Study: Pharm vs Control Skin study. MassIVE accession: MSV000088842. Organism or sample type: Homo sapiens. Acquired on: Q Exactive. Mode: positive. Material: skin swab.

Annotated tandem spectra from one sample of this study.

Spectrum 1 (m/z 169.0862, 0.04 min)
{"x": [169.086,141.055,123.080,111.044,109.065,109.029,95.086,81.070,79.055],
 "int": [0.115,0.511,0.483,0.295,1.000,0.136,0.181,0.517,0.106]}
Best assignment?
Ion C9H13O3+, likely [M+H]+ of C9H12O3; structure open.
Candidates for C9H12O3 [M+H]+, with the chance of each: 0.24 3-methyl-2-(3-oxobutyl)-2H-furan-5-one, CC(=O)CCC1OC(=O)C=C1C; 0.08 CC(=O)CCC1=C(C)COC1=O (in silico); 0.05 3,5-dimethyl-5-(2-oxopropyl)furan-2-one, CC(=O)CC1(C)C=C(C)C(=O)O1; 0.03 2-(3-oxobutyl)cyclopentane-1,3-dione, CC(=O)CCC1C(=O)CCC1=O; 0.60 something else
Assigned peaks: 169.086 C9H13O3+ precursor; 141.055 C7H9O3+ (C2H4 lost); 123.080 C8H11O+ (CH2O2 lost); 111.044 C6H7O2+ (C3H6O lost); 109.065 C7H9O+ (C2H4O2 lost); 109.029 C6H5O2+ (C3H8O lost); 95.086 C7H11+ (C2H2O3 lost); 81.070 C6H9+ (C3H4O3 lost); 79.055 C6H7+ (C3H6O3 lost)

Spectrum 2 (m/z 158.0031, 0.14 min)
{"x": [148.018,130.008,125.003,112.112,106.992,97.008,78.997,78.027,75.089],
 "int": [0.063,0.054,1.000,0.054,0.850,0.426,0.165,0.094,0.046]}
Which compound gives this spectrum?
No annotation.

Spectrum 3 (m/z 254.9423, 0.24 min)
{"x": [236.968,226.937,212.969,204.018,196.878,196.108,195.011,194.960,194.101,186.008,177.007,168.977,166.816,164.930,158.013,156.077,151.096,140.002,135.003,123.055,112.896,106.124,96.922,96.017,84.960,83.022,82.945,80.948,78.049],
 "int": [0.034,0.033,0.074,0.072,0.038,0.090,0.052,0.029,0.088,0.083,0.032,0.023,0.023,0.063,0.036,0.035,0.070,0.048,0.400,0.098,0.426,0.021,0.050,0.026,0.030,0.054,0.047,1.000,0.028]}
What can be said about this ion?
No annotation.

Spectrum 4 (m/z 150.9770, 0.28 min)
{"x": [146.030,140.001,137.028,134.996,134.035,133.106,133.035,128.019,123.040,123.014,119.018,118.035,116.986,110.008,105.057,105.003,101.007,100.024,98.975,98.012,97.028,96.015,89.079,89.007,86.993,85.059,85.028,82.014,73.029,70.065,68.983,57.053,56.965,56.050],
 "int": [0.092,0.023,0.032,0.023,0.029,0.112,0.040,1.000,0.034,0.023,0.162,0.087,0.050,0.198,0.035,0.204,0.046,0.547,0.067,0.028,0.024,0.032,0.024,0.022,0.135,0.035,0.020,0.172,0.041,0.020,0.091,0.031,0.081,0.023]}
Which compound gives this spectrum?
Not annotated.

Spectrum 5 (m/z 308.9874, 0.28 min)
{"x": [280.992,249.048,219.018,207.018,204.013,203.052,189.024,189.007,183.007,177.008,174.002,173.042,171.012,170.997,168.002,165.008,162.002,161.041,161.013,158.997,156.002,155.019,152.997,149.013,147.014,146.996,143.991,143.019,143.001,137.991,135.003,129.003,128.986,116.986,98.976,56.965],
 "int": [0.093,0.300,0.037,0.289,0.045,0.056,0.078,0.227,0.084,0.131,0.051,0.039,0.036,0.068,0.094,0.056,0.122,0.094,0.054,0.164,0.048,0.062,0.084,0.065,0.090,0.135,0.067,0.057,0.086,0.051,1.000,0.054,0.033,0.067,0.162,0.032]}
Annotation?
No annotation.

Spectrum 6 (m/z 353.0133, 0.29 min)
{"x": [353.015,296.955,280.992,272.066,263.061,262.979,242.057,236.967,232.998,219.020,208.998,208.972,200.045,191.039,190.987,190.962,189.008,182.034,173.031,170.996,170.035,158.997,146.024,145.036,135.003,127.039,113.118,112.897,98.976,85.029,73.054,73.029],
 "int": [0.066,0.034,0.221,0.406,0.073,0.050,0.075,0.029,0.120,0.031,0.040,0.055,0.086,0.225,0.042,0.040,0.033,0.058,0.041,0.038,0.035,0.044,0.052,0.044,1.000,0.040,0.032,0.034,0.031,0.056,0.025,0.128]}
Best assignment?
Unknown.

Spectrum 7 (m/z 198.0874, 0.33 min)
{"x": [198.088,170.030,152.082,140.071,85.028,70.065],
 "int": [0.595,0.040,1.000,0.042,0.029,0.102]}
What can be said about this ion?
Ion C8H12N3O3+, likely [M+H]+ of C8H11N3O3; structure open. Class: Carboxylic acids and derivatives.
Candidates for C8H11N3O3 [M+H]+, with the chance of each: 0.46 N-Acetylhistidine, CC(=O)NC(Cc1cnc[nH]1)C(=O)O; 0.54 something else
Assigned peaks: 198.088 C8H12N3O3+ precursor; 152.082 C7H10N3O+ (CH2O2 lost); 140.071 C7H10NO2+ (CH2N2O lost); 70.065 C4H8N+

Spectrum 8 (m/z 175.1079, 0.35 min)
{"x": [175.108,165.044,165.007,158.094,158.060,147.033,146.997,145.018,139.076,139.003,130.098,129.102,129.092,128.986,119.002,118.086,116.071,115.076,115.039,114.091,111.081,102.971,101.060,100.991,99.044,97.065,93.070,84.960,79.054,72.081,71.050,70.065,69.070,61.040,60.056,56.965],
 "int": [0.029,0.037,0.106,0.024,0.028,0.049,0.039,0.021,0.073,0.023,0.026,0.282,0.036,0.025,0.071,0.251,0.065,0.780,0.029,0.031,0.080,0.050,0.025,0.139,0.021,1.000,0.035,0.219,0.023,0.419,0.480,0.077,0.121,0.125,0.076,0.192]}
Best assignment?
Ion C7H15N2O3+, likely [M+H]+ of C7H14N2O3; structure open.
Assigned peaks: 175.108 C7H15N2O3+ precursor; 129.102 C6H13N2O+ (CH2O2 lost); 118.086 C5H12NO2+ (C2H3NO lost); 116.071 C5H10NO2+ (C2H5NO lost); 115.076 C6H11O2+ (CH4N2O lost); 97.065 C6H9O+ (CH6N2O2 lost); 72.081 C4H10N+; 71.050 C4H7O+; 70.065 C4H8N+; 69.070 C5H9+

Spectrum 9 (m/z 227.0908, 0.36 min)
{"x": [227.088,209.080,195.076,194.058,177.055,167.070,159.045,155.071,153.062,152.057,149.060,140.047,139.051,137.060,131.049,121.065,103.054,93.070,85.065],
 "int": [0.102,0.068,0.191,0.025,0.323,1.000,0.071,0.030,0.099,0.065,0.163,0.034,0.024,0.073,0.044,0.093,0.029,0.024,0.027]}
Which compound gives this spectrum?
Ion C11H15O5+, likely [M+H]+ of C11H14O5; structure open.
Assigned peaks: 177.055 C10H9O3+ (CH6O2 lost); 167.070 C9H11O3+ (C2H4O2 lost); 159.045 C10H7O2+ (CH8O3 lost); 149.060 C9H9O2+ (C2H6O3 lost); 137.060 C8H9O2+ (C3H6O3 lost); 131.049 C9H7O+ (C2H8O4 lost); 121.065 C8H9O+

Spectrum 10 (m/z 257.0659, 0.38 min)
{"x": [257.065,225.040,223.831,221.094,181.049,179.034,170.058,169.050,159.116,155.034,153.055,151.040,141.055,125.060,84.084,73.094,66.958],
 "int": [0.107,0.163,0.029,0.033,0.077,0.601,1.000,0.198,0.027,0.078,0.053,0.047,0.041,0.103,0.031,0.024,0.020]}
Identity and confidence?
Ion C11H13O7+, likely [M+H]+ of C11H12O7; structure open.
Assigned peaks: 257.065 C11H13O7+ precursor; 225.040 C10H9O6+ (CH4O lost); 181.049 C9H9O4+ (C2H4O3 lost); 179.034 C9H7O4+ (C2H6O3 lost); 170.058 C8H10O4+•; 169.050 C8H9O4+ (C3H4O3 lost); 155.034 C7H7O4+; 153.055 C8H9O3+; 151.040 C8H7O3+; 141.055 C7H9O3+; 125.060 C7H9O2+

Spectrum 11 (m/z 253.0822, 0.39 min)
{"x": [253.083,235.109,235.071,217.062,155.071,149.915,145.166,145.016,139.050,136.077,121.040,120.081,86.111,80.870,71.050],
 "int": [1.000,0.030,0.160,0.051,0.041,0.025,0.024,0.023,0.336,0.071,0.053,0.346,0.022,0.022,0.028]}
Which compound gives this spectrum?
Ion C11H13N2O5+, likely [M+H]+ of C11H12N2O5; structure open. Class: Pyridines and derivatives.
Candidates for C11H12N2O5 [M+H]+, with the chance of each: 0.15 O=C(O)CCCC(=O)Nc1ncccc1C(=O)O (in silico); 0.85 something else
Assigned peaks: 253.083 C11H13N2O5+ precursor; 235.071 C11H11N2O4+ (H2O lost); 217.062 C11H9N2O3+ (2 H2O lost); 155.071 C8H11O3+ (C3H2N2O2 lost); 139.050 C6H7N2O2+; 136.077 C8H10NO+; 121.040 C6H5N2O+; 120.081 C8H10N+; 71.050 C4H7O+

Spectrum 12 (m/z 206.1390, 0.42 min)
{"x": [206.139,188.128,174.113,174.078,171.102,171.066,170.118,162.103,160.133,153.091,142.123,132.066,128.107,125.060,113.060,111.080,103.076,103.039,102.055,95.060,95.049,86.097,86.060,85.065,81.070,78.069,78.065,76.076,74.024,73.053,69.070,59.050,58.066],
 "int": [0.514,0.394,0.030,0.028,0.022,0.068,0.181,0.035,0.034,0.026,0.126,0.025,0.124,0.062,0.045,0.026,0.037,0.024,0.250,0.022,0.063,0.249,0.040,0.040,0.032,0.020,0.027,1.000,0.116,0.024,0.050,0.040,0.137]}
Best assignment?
[M+H]+ of C9H19NO4. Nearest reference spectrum Dexpanthenol, CC(C)(CO)C(O)C(=O)NCCCO; the fit is partial, so an isomer is as likely. Class: Fatty Acyls.
Assigned peaks: 206.139 C9H20NO4+ precursor; 188.128 C9H18NO3+ (H2O lost); 170.118 C9H16NO2+ (2 H2O lost); 142.123 C8H16NO+ (CH2O2 + H2O lost); 113.060 C6H9O2+ (C3H11NO2 lost); 103.076 C5H11O2+; 102.055 C4H8NO2+; 95.049 C6H7O+; 86.060 C4H8NO+; 85.065 C5H9O+; 76.076 C3H10NO+; 74.024 C2H4NO2+; 69.070 C5H9+; 59.050 C3H7O+; 58.066 C3H8N+

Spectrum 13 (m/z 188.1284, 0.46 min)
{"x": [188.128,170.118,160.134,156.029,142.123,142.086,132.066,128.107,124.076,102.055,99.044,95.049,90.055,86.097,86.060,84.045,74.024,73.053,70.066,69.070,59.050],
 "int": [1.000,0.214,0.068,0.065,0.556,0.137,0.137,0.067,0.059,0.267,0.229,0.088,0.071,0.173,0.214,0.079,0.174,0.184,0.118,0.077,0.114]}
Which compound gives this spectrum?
The ion is C9H18NO3+.
Assigned peaks: 188.128 C9H18NO3+ precursor; 170.118 C9H16NO2+ (H2O lost); 160.134 C8H18NO2+ (CO lost); 142.123 C8H16NO+ (CH2O2 lost); 142.086 C7H12NO2+ (C2H6O lost); 132.066 C5H10NO3+ (C4H8 lost); 128.107 C7H14NO+ (C2H4O2 lost); 124.076 C7H10NO+ (C2H8O2 lost); 102.055 C4H8NO2+ (C5H10O lost); 99.044 C5H7O2+ (C4H11NO lost); 95.049 C6H7O+ (C3H11NO2 lost); 90.055 C3H8NO2+ (C6H10O lost); 86.097 C5H12N+; 86.060 C4H8NO+; 84.045 C4H6NO+; 74.024 C2H4NO2+; 70.066 C4H8N+; 69.070 C5H9+; 59.050 C3H7O+

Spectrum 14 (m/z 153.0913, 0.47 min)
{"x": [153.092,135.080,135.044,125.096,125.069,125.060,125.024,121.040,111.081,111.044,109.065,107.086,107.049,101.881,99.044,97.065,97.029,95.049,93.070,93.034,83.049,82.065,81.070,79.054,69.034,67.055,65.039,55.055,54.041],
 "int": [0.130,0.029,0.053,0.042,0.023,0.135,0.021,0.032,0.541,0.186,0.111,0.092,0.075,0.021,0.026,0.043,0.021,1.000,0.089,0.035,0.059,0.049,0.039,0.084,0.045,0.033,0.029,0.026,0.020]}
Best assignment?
The ion is C9H13O2+.
Assigned peaks: 153.092 C9H13O2+ precursor; 125.096 C8H13O+ (CO lost); 125.060 C7H9O2+ (C2H4 lost); 111.081 C7H11O+ (C2H2O lost); 111.044 C6H7O2+ (C3H6 lost); 109.065 C7H9O+ (C2H4O lost); 107.086 C8H11+ (CH2O2 lost); 107.049 C7H7O+ (C2H6O lost); 97.065 C6H9O+ (C3H4O lost); 95.049 C6H7O+ (C3H6O lost); 93.070 C7H9+ (C2H4O2 lost); 83.049 C5H7O+ (C4H6O lost); 79.054 C6H7+ (C3H6O2 lost); 69.034 C4H5O+ (C5H8O lost)

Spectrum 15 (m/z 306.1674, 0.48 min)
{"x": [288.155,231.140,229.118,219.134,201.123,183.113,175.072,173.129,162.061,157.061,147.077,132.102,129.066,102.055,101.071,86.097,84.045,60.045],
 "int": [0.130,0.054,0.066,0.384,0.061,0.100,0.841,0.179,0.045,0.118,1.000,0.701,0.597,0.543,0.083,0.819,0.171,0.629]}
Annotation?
Ion C12H24N3O6+, likely [M+H]+ of C12H23N3O6; structure open.
Candidates for C12H23N3O6 [M+H]+, with the chance of each: 0.49 Ser-Ser-Leu, CC(C)CC(NC(=O)C(CO)NC(=O)C(N)CO)C(=O)O; 0.10 Ser-Ser-Ile, CCC(C)C(NC(=O)C(CO)NC(=O)C(N)CO)C(=O)O; 0.41 something else
Assigned peaks: 288.155 C12H22N3O5+ (H2O lost); 229.118 C10H17N2O4+ (C2H7NO2 lost); 219.134 C9H19N2O4+ (C3H5NO2 lost); 201.123 C9H17N2O3+; 183.113 C9H15N2O2+; 175.072 C6H11N2O4+; 173.129 C8H17N2O2+; 157.061 C6H9N2O3+; 147.077 C5H11N2O3+; 132.102 C6H14NO2+; 129.066 C5H9N2O2+; 102.055 C4H8NO2+; 101.071 C4H9N2O+; 86.097 C5H12N+; 84.045 C4H6NO+; 60.045 C2H6NO+

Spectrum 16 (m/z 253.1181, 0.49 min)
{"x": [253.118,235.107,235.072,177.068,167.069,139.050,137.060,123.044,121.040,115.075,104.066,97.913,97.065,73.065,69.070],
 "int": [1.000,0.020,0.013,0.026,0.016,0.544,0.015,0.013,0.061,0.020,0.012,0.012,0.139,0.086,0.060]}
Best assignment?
Ion C12H17N2O4+, likely [M+H]+ of C12H16N2O4; structure open.
Assigned peaks: 253.118 C12H17N2O4+ precursor; 139.050 C6H7N2O2+; 121.040 C6H5N2O+; 97.065 C6H9O+; 73.065 C4H9O+; 69.070 C5H9+

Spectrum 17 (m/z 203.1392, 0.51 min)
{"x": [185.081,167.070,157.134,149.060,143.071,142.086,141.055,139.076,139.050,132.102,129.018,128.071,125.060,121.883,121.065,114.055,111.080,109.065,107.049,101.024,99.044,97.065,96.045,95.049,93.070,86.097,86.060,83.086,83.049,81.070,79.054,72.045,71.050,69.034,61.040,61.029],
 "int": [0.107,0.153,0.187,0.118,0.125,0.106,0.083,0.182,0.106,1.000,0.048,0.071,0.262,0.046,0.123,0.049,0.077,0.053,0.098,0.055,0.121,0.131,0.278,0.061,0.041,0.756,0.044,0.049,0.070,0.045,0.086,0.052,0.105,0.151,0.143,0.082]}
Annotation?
Ion C9H19N2O3+, likely [M+H]+ of C9H18N2O3; structure open. Class: Carboxylic acids and derivatives.
Candidates for C9H18N2O3 [M+H]+, with the chance of each: 0.30 Ala-Leu, CC(C)CC(NC(=O)C(C)N)C(=O)O; 0.11 Ala-Ile, CCC(C)C(NC(=O)C(C)N)C(=O)O; 0.59 something else
Assigned peaks: 157.134 C8H17N2O+ (CH2O2 lost); 143.071 C7H11O3+ (C2H8N2 lost); 142.086 C7H12NO2+ (C2H7NO lost); 139.076 C8H11O2+ (CH8N2O lost); 132.102 C6H14NO2+ (C3H5NO lost); 128.071 C6H10NO2+ (C3H9NO lost); 125.060 C7H9O2+ (C2H10N2O lost); 121.065 C8H9O+ (CH10N2O2 lost); 114.055 C5H8NO2+ (C4H11NO lost); 111.080 C7H11O+ (C2H8N2O2 lost); 109.065 C7H9O+ (C2H10N2O2 lost); 107.049 C7H7O+ (C2H12N2O2 lost); 101.024 C4H5O3+; 99.044 C5H7O2+; 97.065 C6H9O+; 96.045 C5H6NO+; 95.049 C6H7O+; 93.070 C7H9+; 86.097 C5H12N+; 86.060 C4H8NO+; 83.086 C6H11+; 83.049 C5H7O+; 81.070 C6H9+; 79.054 C6H7+; 72.045 C3H6NO+; 71.050 C4H7O+; 69.034 C4H5O+; 61.029 C2H5O2+

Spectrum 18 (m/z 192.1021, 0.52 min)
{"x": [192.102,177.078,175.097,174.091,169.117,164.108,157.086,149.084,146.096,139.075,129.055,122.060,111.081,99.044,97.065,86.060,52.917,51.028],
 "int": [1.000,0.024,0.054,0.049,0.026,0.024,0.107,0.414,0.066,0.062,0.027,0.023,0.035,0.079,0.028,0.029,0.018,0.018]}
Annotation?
The ion is C11H14NO2+.
Assigned peaks: 192.102 C11H14NO2+ precursor; 174.091 C11H12NO+ (H2O lost); 164.108 C10H14NO+ (CO lost); 149.084 C9H11NO+•; 146.096 C10H12N+ (CH2O2 lost); 139.075 C8H11O2+ (C3H3N lost); 122.060 C7H8NO+ (C4H6O lost); 111.081 C7H11O+ (C4H3NO lost); 99.044 C5H7O2+ (C6H7N lost); 97.065 C6H9O+ (C5H5NO lost); 86.060 C4H8NO+
